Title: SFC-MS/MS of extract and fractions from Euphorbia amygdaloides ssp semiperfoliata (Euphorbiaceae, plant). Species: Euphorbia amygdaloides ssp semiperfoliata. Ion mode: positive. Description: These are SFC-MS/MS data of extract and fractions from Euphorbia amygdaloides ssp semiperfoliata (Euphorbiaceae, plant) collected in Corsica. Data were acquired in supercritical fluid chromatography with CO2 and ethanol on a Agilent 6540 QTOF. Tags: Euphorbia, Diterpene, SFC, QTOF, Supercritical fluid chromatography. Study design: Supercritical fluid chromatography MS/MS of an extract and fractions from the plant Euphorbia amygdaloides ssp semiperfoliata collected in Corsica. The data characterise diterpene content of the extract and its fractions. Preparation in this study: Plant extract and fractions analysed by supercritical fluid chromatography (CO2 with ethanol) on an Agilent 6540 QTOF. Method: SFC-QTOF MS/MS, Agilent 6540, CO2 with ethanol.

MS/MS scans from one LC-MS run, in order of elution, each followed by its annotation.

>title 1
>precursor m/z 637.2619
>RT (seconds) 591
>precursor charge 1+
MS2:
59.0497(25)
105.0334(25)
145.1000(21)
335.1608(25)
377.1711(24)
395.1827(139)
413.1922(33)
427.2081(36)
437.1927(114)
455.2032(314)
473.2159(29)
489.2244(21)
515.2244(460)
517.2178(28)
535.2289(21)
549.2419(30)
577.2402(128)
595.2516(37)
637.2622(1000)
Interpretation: Ion C33H42NaO11+, likely [M+Na]+ of C33H42O11; structure open. Likely class: Prenol lipids. Confidence 0.97.
Peak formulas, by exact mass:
  637.2622: C33H42NaO11+ precursor
  595.2516: C31H40NaO10+
  577.2402: C31H38NaO9+
  549.2419: C30H38NaO8+
  335.1608: C20H24NaO3+
  105.0334: C7H5O+
  59.0497: C3H7O+

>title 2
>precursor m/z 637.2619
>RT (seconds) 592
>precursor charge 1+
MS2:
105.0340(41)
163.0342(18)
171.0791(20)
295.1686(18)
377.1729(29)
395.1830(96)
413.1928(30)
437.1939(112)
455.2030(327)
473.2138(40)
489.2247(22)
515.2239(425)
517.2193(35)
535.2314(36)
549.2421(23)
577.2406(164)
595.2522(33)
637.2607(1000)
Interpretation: Ion C33H42NaO11+, likely [M+Na]+ of C33H42O11; structure open. Confidence 0.97.
Peak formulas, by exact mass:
  637.2607: C33H42NaO11+ precursor
  595.2522: C31H40NaO10+
  577.2406: C31H38NaO9+
  549.2421: C30H38NaO8+
  105.0340: C7H5O+

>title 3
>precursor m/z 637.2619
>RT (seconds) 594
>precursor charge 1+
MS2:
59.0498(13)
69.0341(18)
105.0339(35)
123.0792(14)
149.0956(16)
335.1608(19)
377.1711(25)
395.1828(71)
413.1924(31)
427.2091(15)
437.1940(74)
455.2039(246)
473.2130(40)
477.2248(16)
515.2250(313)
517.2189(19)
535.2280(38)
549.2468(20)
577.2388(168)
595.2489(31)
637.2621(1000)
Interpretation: Ion C33H42NaO11+, likely [M+Na]+ of C33H42O11; structure open. Likely class: Prenol lipids. Confidence 0.97.
Peak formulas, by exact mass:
  637.2621: C33H42NaO11+ precursor
  595.2489: C31H40NaO10+
  577.2388: C31H38NaO9+
  335.1608: C20H24NaO3+
  149.0956: C10H13O+
  105.0339: C7H5O+
  69.0341: C4H5O+
  59.0498: C3H7O+

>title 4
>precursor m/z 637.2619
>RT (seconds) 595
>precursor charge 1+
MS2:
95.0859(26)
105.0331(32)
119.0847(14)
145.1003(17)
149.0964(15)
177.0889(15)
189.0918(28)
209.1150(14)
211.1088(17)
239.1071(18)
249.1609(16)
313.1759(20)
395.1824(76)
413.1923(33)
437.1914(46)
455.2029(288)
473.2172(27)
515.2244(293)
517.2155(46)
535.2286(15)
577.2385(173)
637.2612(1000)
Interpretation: Ion C33H42NaO11+, likely [M+Na]+ of C33H42O11; structure open. Likely class: Prenol lipids. Confidence 0.96.
Peak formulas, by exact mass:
  637.2612: C33H42NaO11+ precursor
  577.2385: C31H38NaO9+
  517.2155: C29H34NaO7+
  437.1914: C24H30NaO6+
  313.1759: C18H26NaO3+
  239.1071: C16H15O2+
  211.1088: C13H16NaO+
  209.1150: C10H18NaO3+
  189.0918: C12H13O2+
  177.0889: C9H14NaO2+
  149.0964: C10H13O+
  119.0847: C9H11+
  105.0331: C7H5O+
  95.0859: C7H11+

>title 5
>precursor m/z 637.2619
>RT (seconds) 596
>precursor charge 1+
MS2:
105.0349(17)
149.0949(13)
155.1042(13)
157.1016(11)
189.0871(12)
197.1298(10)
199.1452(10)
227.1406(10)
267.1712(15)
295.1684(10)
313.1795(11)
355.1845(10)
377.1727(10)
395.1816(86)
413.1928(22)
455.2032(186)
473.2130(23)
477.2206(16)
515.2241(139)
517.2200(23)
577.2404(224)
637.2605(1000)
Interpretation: Ion C33H42NaO11+, likely [M+Na]+ of C33H42O11; structure open. Likely class: Prenol lipids. Confidence 0.97.
Peak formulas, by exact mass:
  637.2605: C33H42NaO11+ precursor
  577.2404: C31H38NaO9+
  477.2206: C27H34NaO6+
  355.1845: C20H28NaO4+
  267.1712: C17H24NaO+
  227.1406: C14H20NaO+
  189.0871: C10H14NaO2+
  157.1016: C12H13+
  155.1042: C7H16NaO2+
  105.0349: C7H5O+

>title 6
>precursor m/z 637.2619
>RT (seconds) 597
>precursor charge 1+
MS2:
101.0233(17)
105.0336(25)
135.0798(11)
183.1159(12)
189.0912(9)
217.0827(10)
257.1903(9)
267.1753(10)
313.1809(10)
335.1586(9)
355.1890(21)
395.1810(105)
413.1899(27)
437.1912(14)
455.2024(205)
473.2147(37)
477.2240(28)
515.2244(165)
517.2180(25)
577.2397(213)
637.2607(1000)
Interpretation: Ion C33H42NaO11+, likely [M+Na]+ of C33H42O11; structure open. Likely class: Prenol lipids. Confidence 0.99.
Peak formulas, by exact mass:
  637.2607: C33H42NaO11+ precursor
  577.2397: C31H38NaO9+
  437.1912: C24H30NaO6+
  413.1899: C22H30NaO6+
  395.1810: C22H28NaO5+
  335.1586: C20H24NaO3+
  313.1809: C20H25O3+
  267.1753: C19H23O+
  257.1903: C18H25O+
  217.0827: C11H14NaO3+
  189.0912: C12H13O2+
  135.0798: C9H11O+
  105.0336: C7H5O+
  101.0233: C4H5O3+

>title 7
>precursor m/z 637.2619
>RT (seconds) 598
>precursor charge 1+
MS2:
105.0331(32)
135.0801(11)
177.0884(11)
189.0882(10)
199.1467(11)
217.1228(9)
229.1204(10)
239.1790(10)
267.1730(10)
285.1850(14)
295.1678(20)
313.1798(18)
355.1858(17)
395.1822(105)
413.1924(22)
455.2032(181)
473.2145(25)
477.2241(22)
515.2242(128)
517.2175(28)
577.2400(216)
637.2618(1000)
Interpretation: Ion C33H42NaO11+, likely [M+Na]+ of C33H42O11; structure open. Likely class: Prenol lipids. Confidence 0.99.
Peak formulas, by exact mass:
  637.2618: C33H42NaO11+ precursor
  577.2400: C31H38NaO9+
  355.1858: C20H28NaO4+
  217.1228: C14H17O2+
  189.0882: C10H14NaO2+
  177.0884: C9H14NaO2+
  135.0801: C9H11O+
  105.0331: C7H5O+

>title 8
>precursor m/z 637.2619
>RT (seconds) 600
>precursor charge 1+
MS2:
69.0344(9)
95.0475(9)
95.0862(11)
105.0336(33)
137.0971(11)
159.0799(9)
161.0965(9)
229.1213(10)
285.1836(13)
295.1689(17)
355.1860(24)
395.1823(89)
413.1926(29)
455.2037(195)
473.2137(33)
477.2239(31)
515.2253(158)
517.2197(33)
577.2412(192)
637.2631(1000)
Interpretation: Ion C33H42NaO11+, likely [M+Na]+ of C33H42O11; structure open. Likely class: Prenol lipids. Confidence 0.98.
Peak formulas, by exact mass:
  637.2631: C33H42NaO11+ precursor
  577.2412: C31H38NaO9+
  355.1860: C20H28NaO4+
  161.0965: C11H13O+
  159.0799: C11H11O+
  137.0971: C9H13O+
  105.0336: C7H5O+
  95.0862: C7H11+
  95.0475: C4H8NaO+
  69.0344: C4H5O+

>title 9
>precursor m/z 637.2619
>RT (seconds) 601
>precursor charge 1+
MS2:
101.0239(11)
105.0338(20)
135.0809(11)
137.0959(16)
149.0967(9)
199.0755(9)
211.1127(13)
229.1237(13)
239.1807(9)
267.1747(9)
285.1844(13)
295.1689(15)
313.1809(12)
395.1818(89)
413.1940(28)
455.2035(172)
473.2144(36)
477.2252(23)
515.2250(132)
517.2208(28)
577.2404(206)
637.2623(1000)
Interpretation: Ion C33H42NaO11+, likely [M+Na]+ of C33H42O11; structure open. Likely class: Prenol lipids. Confidence 0.98.
Peak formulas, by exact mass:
  637.2623: C33H42NaO11+ precursor
  577.2404: C31H38NaO9+
  313.1809: C20H25O3+
  267.1747: C19H23O+
  239.1807: C18H23+
  229.1237: C15H17O2+
  211.1127: C15H15O+
  199.0755: C13H11O2+
  149.0967: C10H13O+
  137.0959: C9H13O+
  135.0809: C9H11O+
  105.0338: C7H5O+
  101.0239: C4H5O3+

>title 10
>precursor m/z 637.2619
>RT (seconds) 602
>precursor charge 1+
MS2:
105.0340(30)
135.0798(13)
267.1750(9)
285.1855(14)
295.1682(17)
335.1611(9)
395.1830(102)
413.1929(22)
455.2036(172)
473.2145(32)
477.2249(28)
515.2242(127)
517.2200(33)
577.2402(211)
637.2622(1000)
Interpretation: Ion C33H42NaO11+, likely [M+Na]+ of C33H42O11; structure open. Likely class: Prenol lipids. Confidence 0.99.
Peak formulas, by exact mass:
  637.2622: C33H42NaO11+ precursor
  577.2402: C31H38NaO9+
  285.1855: C19H25O2+
  267.1750: C19H23O+
  135.0798: C9H11O+
  105.0340: C7H5O+

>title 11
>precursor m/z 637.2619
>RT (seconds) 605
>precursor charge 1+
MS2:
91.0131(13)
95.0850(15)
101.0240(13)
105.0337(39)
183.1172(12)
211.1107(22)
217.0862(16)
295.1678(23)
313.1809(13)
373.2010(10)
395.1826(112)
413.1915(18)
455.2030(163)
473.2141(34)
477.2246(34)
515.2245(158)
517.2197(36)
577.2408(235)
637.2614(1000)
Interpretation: Ion C33H42NaO11+, likely [M+Na]+ of C33H42O11; structure open. Likely class: Prenol lipids. Confidence 0.98.
Peak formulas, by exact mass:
  637.2614: C33H42NaO11+ precursor
  577.2408: C31H38NaO9+
  413.1915: C22H30NaO6+
  313.1809: C20H25O3+
  217.0862: C13H13O3+
  183.1172: C14H15+
  105.0337: C7H5O+
  101.0240: C4H5O3+
  95.0850: C7H11+

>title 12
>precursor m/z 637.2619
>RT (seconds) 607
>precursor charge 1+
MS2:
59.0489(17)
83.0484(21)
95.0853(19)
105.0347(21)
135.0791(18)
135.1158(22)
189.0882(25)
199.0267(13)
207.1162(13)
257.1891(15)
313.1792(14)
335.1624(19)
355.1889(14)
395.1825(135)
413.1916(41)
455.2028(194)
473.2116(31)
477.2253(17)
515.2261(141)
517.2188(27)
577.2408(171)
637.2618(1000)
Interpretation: Ion C33H42NaO11+, likely [M+Na]+ of C33H42O11; structure open. Likely class: Prenol lipids. Confidence 0.97.
Peak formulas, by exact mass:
  637.2618: C33H42NaO11+ precursor
  577.2408: C31H38NaO9+
  413.1916: C22H30NaO6+
  189.0882: C10H14NaO2+
  105.0347: C7H5O+
  95.0853: C7H11+
  83.0484: C5H7O+
  59.0489: C3H7O+

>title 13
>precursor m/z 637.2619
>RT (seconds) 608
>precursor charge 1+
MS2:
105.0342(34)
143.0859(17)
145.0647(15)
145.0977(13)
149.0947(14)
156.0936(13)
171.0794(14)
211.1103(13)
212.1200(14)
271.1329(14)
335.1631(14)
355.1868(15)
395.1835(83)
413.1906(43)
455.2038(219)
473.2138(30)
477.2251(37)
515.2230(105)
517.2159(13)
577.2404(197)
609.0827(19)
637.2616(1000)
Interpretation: Ion C33H42NaO11+, likely [M+Na]+ of C33H42O11; structure open. Likely class: Prenol lipids. Confidence 0.96.
Peak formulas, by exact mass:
  637.2616: C33H42NaO11+ precursor
  577.2404: C31H38NaO9+
  517.2159: C29H34NaO7+
  413.1906: C22H30NaO6+
  355.1868: C20H28NaO4+
  145.0647: C10H9O+
  143.0859: C11H11+
  105.0342: C7H5O+

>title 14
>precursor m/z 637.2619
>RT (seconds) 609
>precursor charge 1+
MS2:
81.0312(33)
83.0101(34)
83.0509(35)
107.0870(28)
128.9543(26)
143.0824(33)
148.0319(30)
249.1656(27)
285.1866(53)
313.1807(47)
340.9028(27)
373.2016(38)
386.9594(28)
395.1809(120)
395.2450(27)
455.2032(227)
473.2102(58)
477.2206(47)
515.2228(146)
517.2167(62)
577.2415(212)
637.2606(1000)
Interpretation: The ion is C33H42NaO11+. Confidence 0.93.
Peak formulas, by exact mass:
  637.2606: C33H42NaO11+ precursor
  577.2415: C31H38NaO9+
  517.2167: C29H34NaO7+
  477.2206: C27H34NaO6+
  395.2450: C22H35O6+
  395.1809: C22H28NaO5+
  313.1807: C20H25O3+
  285.1866: C19H25O2+
  249.1656: C19H21+
  107.0870: C8H11+
  83.0101: C2H4NaO2+
  81.0312: C3H6NaO+
Structure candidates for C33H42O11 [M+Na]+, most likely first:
  Taxchinin A, C=C1C(O)CC(OC(C)=O)C2(C)C(OC(C)=O)C(OC(=O)c3ccccc3)C3=C(C)C(O)CC3(C(C)(C)O)C(OC(C)=O)C12 0.10
  not listed 0.90

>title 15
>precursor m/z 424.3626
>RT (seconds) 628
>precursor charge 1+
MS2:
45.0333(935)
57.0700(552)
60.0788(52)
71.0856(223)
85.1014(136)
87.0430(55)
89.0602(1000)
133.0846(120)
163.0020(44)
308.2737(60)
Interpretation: Laureth-5, CCCCCCCCCCCCOCCOCCOCCOCCOCCO or a close isomer (C22H46O6, [M+NH4]+). Likely class: Organooxygen compounds. Confidence 0.96.
Peak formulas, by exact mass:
  87.0430: C4H7O2+
  85.1014: C6H13+
  71.0856: C5H11+
  57.0700: C4H9+
  45.0333: C2H5O+
Structure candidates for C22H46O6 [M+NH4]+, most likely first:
  Laureth-5, CCCCCCCCCCCCOCCOCCOCCOCCOCCO 0.38
  not listed 0.62

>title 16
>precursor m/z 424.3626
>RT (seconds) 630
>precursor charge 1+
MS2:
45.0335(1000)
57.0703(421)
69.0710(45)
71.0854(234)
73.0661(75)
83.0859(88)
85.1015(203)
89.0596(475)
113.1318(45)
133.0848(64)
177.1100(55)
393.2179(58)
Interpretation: Laureth-5, CCCCCCCCCCCCOCCOCCOCCOCCOCCO or a close isomer (C22H46O6, [M+NH4]+). Likely class: Organooxygen compounds. Confidence 0.95.
Peak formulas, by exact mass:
  113.1318: C8H17+
  85.1015: C6H13+
  83.0859: C6H11+
  73.0661: C4H9O+
  71.0854: C5H11+
  69.0710: C5H9+
  57.0703: C4H9+
  45.0335: C2H5O+
Structure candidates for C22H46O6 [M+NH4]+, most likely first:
  Laureth-5, CCCCCCCCCCCCOCCOCCOCCOCCOCCO 0.37
  not listed 0.63

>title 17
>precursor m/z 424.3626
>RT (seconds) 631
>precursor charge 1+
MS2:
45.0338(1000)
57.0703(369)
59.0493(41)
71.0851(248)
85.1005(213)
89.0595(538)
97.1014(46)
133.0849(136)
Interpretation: Laureth-5, CCCCCCCCCCCCOCCOCCOCCOCCOCCO or a close isomer (C22H46O6, [M+NH4]+). Confidence 0.96.
Peak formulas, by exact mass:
  97.1014: C7H13+
  85.1005: C6H13+
  71.0851: C5H11+
  59.0493: C3H7O+
  57.0703: C4H9+
  45.0338: C2H5O+
Structure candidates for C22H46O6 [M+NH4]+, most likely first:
  Laureth-5, CCCCCCCCCCCCOCCOCCOCCOCCOCCO 0.38
  not listed 0.62

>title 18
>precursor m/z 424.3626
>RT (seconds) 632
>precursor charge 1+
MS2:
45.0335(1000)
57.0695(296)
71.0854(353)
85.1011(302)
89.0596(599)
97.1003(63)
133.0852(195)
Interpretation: Laureth-5, CCCCCCCCCCCCOCCOCCOCCOCCOCCO or a close isomer (C22H46O6, [M+NH4]+). Confidence 0.96.
Peak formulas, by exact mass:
  97.1003: C7H13+
  85.1011: C6H13+
  71.0854: C5H11+
  57.0695: C4H9+
  45.0335: C2H5O+
Structure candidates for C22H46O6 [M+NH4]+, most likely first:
  Laureth-5, CCCCCCCCCCCCOCCOCCOCCOCCOCCO 0.38
  not listed 0.62

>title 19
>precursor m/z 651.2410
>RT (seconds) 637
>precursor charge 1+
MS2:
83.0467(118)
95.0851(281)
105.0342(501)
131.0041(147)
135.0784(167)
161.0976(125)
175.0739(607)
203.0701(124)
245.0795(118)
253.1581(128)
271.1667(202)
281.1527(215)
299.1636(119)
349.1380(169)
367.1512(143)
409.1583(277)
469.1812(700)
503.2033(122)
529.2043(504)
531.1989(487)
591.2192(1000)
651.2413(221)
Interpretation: Ion C33H40NaO12+, likely [M+Na]+ of C33H40O12; structure open. Confidence 0.98.
Peak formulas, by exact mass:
  651.2413: C33H40NaO12+ precursor
  591.2192: C31H36NaO10+
  409.1583: C22H26NaO6+
  349.1380: C20H22NaO4+
  203.0701: C12H11O3+
  161.0976: C11H13O+
  135.0784: C7H12NaO+
  105.0342: C7H5O+
  95.0851: C7H11+
  83.0467: C3H8NaO+

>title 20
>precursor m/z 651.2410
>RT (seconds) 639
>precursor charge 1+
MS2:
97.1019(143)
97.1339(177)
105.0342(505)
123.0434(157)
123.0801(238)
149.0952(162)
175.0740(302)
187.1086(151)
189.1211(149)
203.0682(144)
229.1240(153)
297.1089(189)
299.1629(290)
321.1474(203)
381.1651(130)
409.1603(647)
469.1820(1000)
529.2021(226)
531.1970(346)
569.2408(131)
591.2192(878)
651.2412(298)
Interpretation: Ion C33H40NaO12+, likely [M+Na]+ of C33H40O12; structure open. Confidence 0.97.
Peak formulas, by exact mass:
  651.2412: C33H40NaO12+ precursor
  591.2192: C31H36NaO10+
  409.1603: C22H26NaO6+
  381.1651: C21H26NaO5+
  297.1089: C16H18NaO4+
  229.1240: C15H17O2+
  203.0682: C10H12NaO3+
  187.1086: C11H16NaO+
  123.0801: C8H11O+
  123.0434: C7H7O2+
  105.0342: C7H5O+
  97.1019: C7H13+

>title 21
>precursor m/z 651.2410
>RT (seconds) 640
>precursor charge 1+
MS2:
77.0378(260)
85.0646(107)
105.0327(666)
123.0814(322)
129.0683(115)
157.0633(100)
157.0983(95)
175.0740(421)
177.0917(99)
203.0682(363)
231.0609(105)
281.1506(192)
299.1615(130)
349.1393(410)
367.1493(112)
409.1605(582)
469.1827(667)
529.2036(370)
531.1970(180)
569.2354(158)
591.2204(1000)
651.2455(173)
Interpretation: Ion C33H40NaO12+, likely [M+Na]+ of C33H40O12; structure open. Confidence 0.92.
Peak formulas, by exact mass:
  651.2455: C33H40NaO12+ precursor
  591.2204: C31H36NaO10+
  367.1493: C20H24NaO5+
  349.1393: C20H22NaO4+
  281.1506: C17H22NaO2+
  231.0609: C11H12NaO4+
  203.0682: C10H12NaO3+
  177.0917: C11H13O2+
  123.0814: C8H11O+
  105.0327: C7H5O+
  85.0646: C5H9O+
  77.0378: C6H5+

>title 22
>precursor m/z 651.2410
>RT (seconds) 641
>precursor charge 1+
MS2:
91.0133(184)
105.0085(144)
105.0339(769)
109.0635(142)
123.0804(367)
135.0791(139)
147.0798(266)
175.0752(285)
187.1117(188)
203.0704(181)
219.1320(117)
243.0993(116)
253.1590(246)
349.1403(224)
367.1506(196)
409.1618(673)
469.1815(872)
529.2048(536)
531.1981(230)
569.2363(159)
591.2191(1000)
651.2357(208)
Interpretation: Ion C33H40NaO12+, likely [M+Na]+ of C33H40O12; structure open. Confidence 0.92.
Peak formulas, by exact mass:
  651.2357: C33H40NaO12+ precursor
  591.2191: C31H36NaO10+
  253.1590: C18H21O+
  203.0704: C12H11O3+
  187.1117: C13H15O+
  175.0752: C11H11O2+
  147.0798: C10H11O+
  123.0804: C8H11O+
  105.0339: C7H5O+

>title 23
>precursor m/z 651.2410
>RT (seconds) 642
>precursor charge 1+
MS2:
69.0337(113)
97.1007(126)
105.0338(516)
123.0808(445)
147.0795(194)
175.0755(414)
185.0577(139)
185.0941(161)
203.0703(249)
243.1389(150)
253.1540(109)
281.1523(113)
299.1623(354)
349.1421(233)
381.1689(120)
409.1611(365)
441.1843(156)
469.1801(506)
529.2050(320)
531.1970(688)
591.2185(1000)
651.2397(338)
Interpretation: Ion C33H40NaO12+, likely [M+Na]+ of C33H40O12; structure open. Confidence 0.98.
Peak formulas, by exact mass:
  651.2397: C33H40NaO12+ precursor
  591.2185: C31H36NaO10+
  253.1540: C16H22NaO+
  243.1389: C16H19O2+
  203.0703: C12H11O3+
  185.0941: C11H14NaO+
  185.0577: C10H10NaO2+
  175.0755: C11H11O2+
  123.0808: C8H11O+
  105.0338: C7H5O+
  97.1007: C7H13+
  69.0337: C4H5O+

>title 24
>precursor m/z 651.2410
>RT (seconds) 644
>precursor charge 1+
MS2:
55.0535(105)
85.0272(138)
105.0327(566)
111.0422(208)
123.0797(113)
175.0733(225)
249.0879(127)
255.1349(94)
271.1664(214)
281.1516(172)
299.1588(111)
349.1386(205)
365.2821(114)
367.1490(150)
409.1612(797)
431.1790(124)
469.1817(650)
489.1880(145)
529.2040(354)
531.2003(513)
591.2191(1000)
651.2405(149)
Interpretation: Ion C33H40NaO12+, likely [M+Na]+ of C33H40O12; structure open. Confidence 0.96.
Peak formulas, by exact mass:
  651.2405: C33H40NaO12+ precursor
  591.2191: C31H36NaO10+
  489.1880: C27H30NaO7+
  431.1790: C25H28NaO5+
  367.1490: C20H24NaO5+
  349.1386: C20H22NaO4+
  299.1588: C17H24NaO3+
  271.1664: C16H24NaO2+
  255.1349: C15H20NaO2+
  249.0879: C15H14NaO2+
  175.0733: C9H12NaO2+
  123.0797: C8H11O+
  111.0422: C4H8NaO2+
  55.0535: C4H7+

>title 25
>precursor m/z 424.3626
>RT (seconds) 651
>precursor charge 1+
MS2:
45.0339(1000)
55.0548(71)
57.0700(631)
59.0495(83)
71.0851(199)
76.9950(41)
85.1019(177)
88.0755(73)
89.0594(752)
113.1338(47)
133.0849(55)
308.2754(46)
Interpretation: Laureth-5, CCCCCCCCCCCCOCCOCCOCCOCCOCCO or a close isomer (C22H46O6, [M+NH4]+). Likely class: Organooxygen compounds. Confidence 0.95.
Peak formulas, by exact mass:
  113.1338: C8H17+
  85.1019: C6H13+
  71.0851: C5H11+
  59.0495: C3H7O+
  57.0700: C4H9+
  55.0548: C4H7+
  45.0339: C2H5O+
Structure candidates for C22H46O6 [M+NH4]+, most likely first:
  Laureth-5, CCCCCCCCCCCCOCCOCCOCCOCCOCCO 0.37
  not listed 0.63
